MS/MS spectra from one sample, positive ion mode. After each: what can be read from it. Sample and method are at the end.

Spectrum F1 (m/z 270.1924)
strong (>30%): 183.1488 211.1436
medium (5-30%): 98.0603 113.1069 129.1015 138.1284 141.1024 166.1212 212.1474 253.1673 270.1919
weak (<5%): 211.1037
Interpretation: Likely formula C12H23N5O2 ([M+H]+, ion C12H24N5O2+). Class: Carboxylic acids and derivatives. Observed at 0.8 min.
Peaks:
- 270.1919 C12H24N5O2+ precursor
- 211.1436 C11H19N2O2+ loss of CH5N3
- 183.1488 C10H19N2O+ loss of C2H5N3O
- 166.1212 C8H14N4+•
- 141.1024 C7H13N2O+
- 138.1284 C9H16N+
- 129.1015 C6H13N2O+
- 113.1069 C6H13N2+
- 98.0603 C5H8NO+
Ranked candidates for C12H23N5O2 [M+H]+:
- cyclo(L-Leu-Arg), CC(C)CC1NC(=O)C(CCCNC(=N)N)NC1=O: 0.44
- CCC(C)C1NC(=O)C(CCCNC(=N)N)NC1=O (in silico): 0.07
- other: 0.49

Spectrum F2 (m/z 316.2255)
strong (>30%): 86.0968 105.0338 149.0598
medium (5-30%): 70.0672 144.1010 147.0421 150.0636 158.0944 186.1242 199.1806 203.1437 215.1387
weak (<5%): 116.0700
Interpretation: Unknown. Observed at 1.3 min.

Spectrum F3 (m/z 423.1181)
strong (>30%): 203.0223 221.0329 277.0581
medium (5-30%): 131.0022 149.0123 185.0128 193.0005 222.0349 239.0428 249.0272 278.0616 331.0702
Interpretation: Unknown. Observed at 1.5 min.

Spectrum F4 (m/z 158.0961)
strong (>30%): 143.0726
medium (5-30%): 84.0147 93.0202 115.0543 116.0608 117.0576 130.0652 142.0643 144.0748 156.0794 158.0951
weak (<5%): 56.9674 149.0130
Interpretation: The ion is C11H12N+. May be an in-source fragment. Observed at 2.0 min.
Peaks:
- 158.0951 C11H12N+ precursor
- 143.0726 C10H9N+•
- 142.0643 C10H8N+ loss of CH4
- 130.0652 C9H8N+ loss of C2H4
- 115.0543 C9H7+ loss of C2H5N

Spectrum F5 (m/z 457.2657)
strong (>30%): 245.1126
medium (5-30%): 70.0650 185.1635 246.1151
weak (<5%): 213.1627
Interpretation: The ion is C21H37N4O7+. Class: Polypeptides. Observed at 2.5 min.
Peaks:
- 245.1126 C10H17N2O5+
- 213.1627 C16H21+
- 70.0650 C4H8N+

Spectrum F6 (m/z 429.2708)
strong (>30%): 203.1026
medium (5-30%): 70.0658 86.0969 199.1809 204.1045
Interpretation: Likely formula C20H36N4O6 ([M+H]+, ion C20H37N4O6+). Class: Polypeptides. Observed at 2.6 min.
Peaks:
- 203.1026 C8H15N2O4+
- 199.1809 C11H23N2O+
- 86.0969 C5H12N+
- 70.0658 C4H8N+

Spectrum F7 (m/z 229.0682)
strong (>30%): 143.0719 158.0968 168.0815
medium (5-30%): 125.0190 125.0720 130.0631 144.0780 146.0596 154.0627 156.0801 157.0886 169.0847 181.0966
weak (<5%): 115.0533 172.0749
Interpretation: Not annotated. Observed at 2.6 min.

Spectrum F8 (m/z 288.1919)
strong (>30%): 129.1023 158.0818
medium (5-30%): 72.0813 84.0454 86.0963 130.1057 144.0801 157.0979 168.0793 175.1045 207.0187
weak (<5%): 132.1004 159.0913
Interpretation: Likely formula C13H25N3O4 ([M+H]+, ion C13H26N3O4+). Class: Carboxylic acids and derivatives. Observed at 2.7 min.
Peaks:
- 159.0913 C10H11N2+
- 158.0818 C7H12NO3+
- 157.0979 C7H13N2O2+
- 144.0801 C10H10N+
- 129.1023 C6H13N2O+
- 86.0963 C5H12N+
- 84.0454 C4H6NO+
- 72.0813 C4H10N+

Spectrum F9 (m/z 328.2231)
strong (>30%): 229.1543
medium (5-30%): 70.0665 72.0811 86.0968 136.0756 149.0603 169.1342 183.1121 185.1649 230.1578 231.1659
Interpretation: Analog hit: diprotin A | CCC(C)C(N)C(=O)N1CCCC1C(=O)NC(C(=O)O)C(C)CC | [M+H]+ | delta -14.0157 | -CH2. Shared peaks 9, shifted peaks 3. Formula C16H29N3O4, [M+H]+. The formula is firmer than the structure. Observed at 3.1 min.
Peaks:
- 229.1543 C11H21N2O3+ loss of C5H9NO
- 169.1342 C9H17N2O+
- 149.0603 C9H9O2+
- 86.0968 C5H12N+
- 72.0811 C4H10N+

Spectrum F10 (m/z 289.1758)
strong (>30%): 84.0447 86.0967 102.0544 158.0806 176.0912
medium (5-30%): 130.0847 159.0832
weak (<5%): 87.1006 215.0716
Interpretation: Likely formula C13H24N2O5 ([M+H]+, ion C13H25N2O5+). Class: Carboxylic acids and derivatives. Observed at 3.1 min.
Peaks:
- 176.0912 C7H14NO4+
- 158.0806 C7H12NO3+
- 102.0544 C4H8NO2+
- 86.0967 C5H12N+
- 84.0447 C4H6NO+
Ranked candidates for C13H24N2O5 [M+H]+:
- CCOC(=O)C(CCC(=O)O)NC(=O)C(N)C(C)CC (in silico): 0.13
- other: 0.87

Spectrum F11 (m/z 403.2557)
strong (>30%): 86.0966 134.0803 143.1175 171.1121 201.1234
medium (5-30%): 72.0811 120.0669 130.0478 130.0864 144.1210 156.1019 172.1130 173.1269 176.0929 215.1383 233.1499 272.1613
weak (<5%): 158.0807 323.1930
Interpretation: Likely formula C18H34N4O6 ([M+H]+, ion C18H35N4O6+). Observed at 3.2 min.
Peaks:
- 323.1930 C12H27N4O6+ loss of C6H8
- 272.1613 C12H22N3O4+
- 233.1499 C10H21N2O4+
- 215.1383 C10H19N2O3+
- 201.1234 C9H17N2O3+
- 171.1121 C8H15N2O2+
- 158.0807 C7H12NO3+
- 156.1019 C8H14NO2+
- 143.1175 C7H15N2O+
- 134.0803 C5H12NO3+
- 130.0864 C6H12NO2+
- 86.0966 C5H12N+
- 72.0811 C4H10N+

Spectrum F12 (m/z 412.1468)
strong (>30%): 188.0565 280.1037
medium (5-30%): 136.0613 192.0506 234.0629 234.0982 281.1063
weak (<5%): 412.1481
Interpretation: Likely formula C16H21N5O8 ([M+H]+, ion C16H22N5O8+). Class: Purine nucleosides. Observed at 3.2 min.
Peaks:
- 412.1481 C16H22N5O8+ precursor
- 280.1037 C11H14N5O4+
- 234.0982 C10H12N5O2+
- 234.0629 C9H8N5O3+
- 188.0565 C8H6N5O+
Ranked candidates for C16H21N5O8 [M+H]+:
- CCOC(=O)CC(Nc1ncnc2c1ncn2C1OC(CO)C(O)C1O)C(=O)O (in silico): 0.17
- CCOC(=O)C(CC(=O)O)Nc1ncnc2c1ncn2C1OC(CO)C(O)C1O (in silico): 0.05
- other: 0.78

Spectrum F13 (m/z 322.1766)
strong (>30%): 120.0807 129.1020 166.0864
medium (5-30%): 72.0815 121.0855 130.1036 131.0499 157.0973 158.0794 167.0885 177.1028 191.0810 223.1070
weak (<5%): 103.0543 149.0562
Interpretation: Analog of Valylphenylalanine (CC(C)C(N)C(=O)NC(Cc1ccccc1)C(=O)O); mass difference +57.0215, +C2H3NO. 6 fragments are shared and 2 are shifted. That gives C16H23N3O4 ([M+H]+). Treat the relationship as a lead only. Observed at 3.2 min.
Peaks:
- 223.1070 C11H15N2O3+ loss of C5H9NO
- 177.1028 C10H13N2O+
- 166.0864 C9H12NO2+
- 149.0562 C4H9N2O4+
- 131.0499 C9H7O+
- 129.1020 C6H13N2O+
- 120.0807 C8H10N+
- 103.0543 C8H7+
- 72.0815 C4H10N+

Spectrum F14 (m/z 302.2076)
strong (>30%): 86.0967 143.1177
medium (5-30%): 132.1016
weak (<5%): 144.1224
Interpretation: Likely formula C14H27N3O4 ([M+H]+, ion C14H28N3O4+). Observed at 3.5 min.
Peaks:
- 143.1177 C7H15N2O+
- 132.1016 C6H14NO2+
- 86.0967 C5H12N+
Ranked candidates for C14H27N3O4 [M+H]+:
- Gly-Ile-Ile, CCC(C)C(NC(=O)C(NC(=O)CN)C(C)CC)C(=O)O: 0.17
- Gly-Leu-Ile, CCC(C)C(NC(=O)C(CC(C)C)NC(=O)CN)C(=O)O: 0.05
- Gly-Ile-Leu, CCC(C)C(NC(=O)CN)C(=O)NC(CC(C)C)C(=O)O: 0.04
- other: 0.74

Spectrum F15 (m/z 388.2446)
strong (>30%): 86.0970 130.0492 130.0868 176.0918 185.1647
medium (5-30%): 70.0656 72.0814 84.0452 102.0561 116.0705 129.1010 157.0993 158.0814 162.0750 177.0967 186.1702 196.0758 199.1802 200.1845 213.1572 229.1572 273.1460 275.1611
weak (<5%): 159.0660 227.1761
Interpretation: Likely formula C18H33N3O6 ([M+H]+, ion C18H34N3O6+). Observed at 3.5 min.
Peaks:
- 275.1611 C12H23N2O5+
- 227.1761 C12H23N2O2+
- 199.1802 C11H23N2O+
- 196.0758 C13H10NO+
- 185.1647 C10H21N2O+
- 176.0918 C7H14NO4+
- 159.0660 C7H11O4+
- 158.0814 C7H12NO3+
- 130.0868 C6H12NO2+
- 130.0492 C5H8NO3+
- 116.0705 C5H10NO2+
- 86.0970 C5H12N+
- 84.0452 C4H6NO+
- 72.0814 C4H10N+
- 70.0656 C4H8N+

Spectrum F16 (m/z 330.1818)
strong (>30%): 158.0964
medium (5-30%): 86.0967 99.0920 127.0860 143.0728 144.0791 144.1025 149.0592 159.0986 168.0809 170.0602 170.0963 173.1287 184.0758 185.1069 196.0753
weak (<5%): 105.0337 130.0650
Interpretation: Likely formula C18H23N3O3 ([M+H]+, ion C18H24N3O3+). Class: Harmala alkaloids. Observed at 3.5 min.
Peaks:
- 196.0753 C13H10NO+
- 185.1069 C12H13N2+
- 184.0758 C12H10NO+
- 173.1287 C8H17N2O2+
- 170.0963 C12H12N+
- 170.0602 C11H8NO+
- 168.0809 C12H10N+
- 158.0964 C11H12N+
- 149.0592 C9H9O2+
- 144.1025 C7H14NO2+
- 130.0650 C9H8N+
- 127.0860 C6H11N2O+
- 105.0337 C7H5O+
- 99.0920 C5H11N2+
- 86.0967 C5H12N+
Ranked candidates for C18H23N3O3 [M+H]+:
- CC1NC(C(=O)NC(C(=O)O)C(C)C)Cc2c1[nH]c1ccccc21 (in silico): 0.22
- other: 0.78

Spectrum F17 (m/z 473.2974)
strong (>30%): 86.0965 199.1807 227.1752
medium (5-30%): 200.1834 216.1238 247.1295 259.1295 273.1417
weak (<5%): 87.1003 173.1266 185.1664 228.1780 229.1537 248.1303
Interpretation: Likely formula C22H40N4O7 ([M+H]+, ion C22H41N4O7+). Observed at 3.6 min.
Peaks:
- 259.1295 C11H19N2O5+
- 247.1295 C10H19N2O5+
- 229.1537 C11H21N2O3+
- 227.1752 C12H23N2O2+
- 216.1238 C10H18NO4+
- 199.1807 C11H23N2O+
- 86.0965 C5H12N+

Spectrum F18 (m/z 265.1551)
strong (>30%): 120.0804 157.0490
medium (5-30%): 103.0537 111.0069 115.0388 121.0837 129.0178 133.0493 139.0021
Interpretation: Likely formula C14H20N2O3 ([M+H]+, ion C14H21N2O3+). Class: Carboxylic acids and derivatives. Observed at 3.6 min.
Peaks:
- 120.0804 C8H10N+
- 115.0388 C5H7O3+
- 111.0069 C5H3O3+
- 103.0537 C8H7+

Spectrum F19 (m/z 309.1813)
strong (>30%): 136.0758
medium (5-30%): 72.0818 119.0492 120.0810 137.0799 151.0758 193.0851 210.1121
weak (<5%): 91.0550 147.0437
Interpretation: Likely formula C16H24N2O4 ([M+H]+, ion C16H25N2O4+). Class: Carboxylic acids and derivatives. Observed at 3.6 min.
Peaks:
- 210.1121 C11H16NO3+ loss of C5H9NO
- 193.0851 C11H13O3+
- 151.0758 C9H11O2+
- 147.0437 C9H7O2+
- 136.0758 C8H10NO+
- 120.0810 C8H10N+
- 119.0492 C8H7O+
- 91.0550 C7H7+
Ranked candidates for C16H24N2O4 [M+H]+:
- CCOC(=O)C(Cc1ccc(O)cc1)NC(=O)C(N)C(C)C (in silico): 0.20
- other: 0.80

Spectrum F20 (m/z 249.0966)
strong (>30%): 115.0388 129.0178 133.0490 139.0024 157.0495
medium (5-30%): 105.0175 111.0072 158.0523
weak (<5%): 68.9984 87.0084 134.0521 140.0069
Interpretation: Likely formula C10H16O7 ([M+H]+, ion C10H17O7+). Class: Carboxylic acids and derivatives. Observed at 3.6 min.
Peaks:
- 157.0495 C7H9O4+ loss of C3H8O3
- 133.0490 C5H9O4+
- 129.0178 C5H5O4+
- 115.0388 C5H7O3+
- 111.0072 C5H3O3+
- 105.0175 C3H5O4+
- 87.0084 C3H3O3+
Ranked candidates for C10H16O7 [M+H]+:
- 5-ethoxy-3-ethoxycarbonyl-3-hydroxy-5-oxopentanoic acid, CCOC(=O)CC(O)(CC(=O)O)C(=O)OCC: 0.18
- CCOC(=O)CC(O)(CC(=O)OCC)C(=O)O: 0.12
- 2-ethoxy-2-(2-ethoxy-2-oxoethyl)butanedioic acid, CCOC(=O)CC(CC(=O)O)(OCC)C(=O)O: 0.03
- other: 0.67

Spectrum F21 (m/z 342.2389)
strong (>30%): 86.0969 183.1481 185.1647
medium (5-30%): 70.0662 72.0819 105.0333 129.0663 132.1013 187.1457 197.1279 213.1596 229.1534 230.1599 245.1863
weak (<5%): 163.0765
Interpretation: Likely formula C17H31N3O4 ([M+H]+, ion C17H32N3O4+). Class: Carboxylic acids and derivatives. Observed at 3.6 min.
Peaks:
- 245.1863 C12H25N2O3+ loss of C5H7NO
- 213.1596 C11H21N2O2+
- 197.1279 C10H17N2O2+
- 185.1647 C10H21N2O+
- 132.1013 C6H14NO2+
- 129.0663 C5H9N2O2+
- 105.0333 C7H5O+
- 86.0969 C5H12N+

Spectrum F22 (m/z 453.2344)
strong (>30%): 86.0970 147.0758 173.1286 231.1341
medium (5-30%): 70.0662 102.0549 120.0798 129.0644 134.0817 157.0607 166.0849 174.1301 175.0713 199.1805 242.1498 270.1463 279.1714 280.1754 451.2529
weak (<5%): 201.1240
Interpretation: Likely formula C21H32N4O7 ([M+H]+, ion C21H33N4O7+). Class: Polypeptides. Observed at 3.7 min.
Peaks:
- 270.1463 C14H22O5+•
- 242.1498 C11H20N3O3+
- 231.1341 C10H19N2O4+
- 201.1240 C9H17N2O3+
- 199.1805 C11H23N2O+
- 175.0713 C6H11N2O4+
- 173.1286 C8H17N2O2+
- 166.0849 C7H10N4O+•
- 157.0607 C6H9N2O3+
- 147.0758 C5H11N2O3+
- 134.0817 C5H12NO3+
- 120.0798 C8H10N+
- 102.0549 C4H8NO2+
- 86.0970 C5H12N+
Ranked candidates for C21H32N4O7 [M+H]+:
- CC(C)CC(NC(=O)C(CO)NC(=O)C(N)CO)C(=O)NC(Cc1ccccc1)C(=O)O (in silico): 0.07
- CCC(C)C(NC(=O)C(CO)NC(=O)C(N)CO)C(=O)NC(Cc1ccccc1)C(=O)O (in silico): 0.06
- other: 0.87

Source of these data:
Source given for the study: food metagenome
Acquired on: maXis
Study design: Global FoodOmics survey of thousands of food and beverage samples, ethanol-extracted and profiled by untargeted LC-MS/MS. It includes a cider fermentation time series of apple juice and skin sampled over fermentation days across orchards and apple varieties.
Sample metadata: extract: ethanol-water; material: beverage; method: C18 reverse phase, positive ESI, maXis Impact HD
Title: GFOP - Food - Plate1-26;28
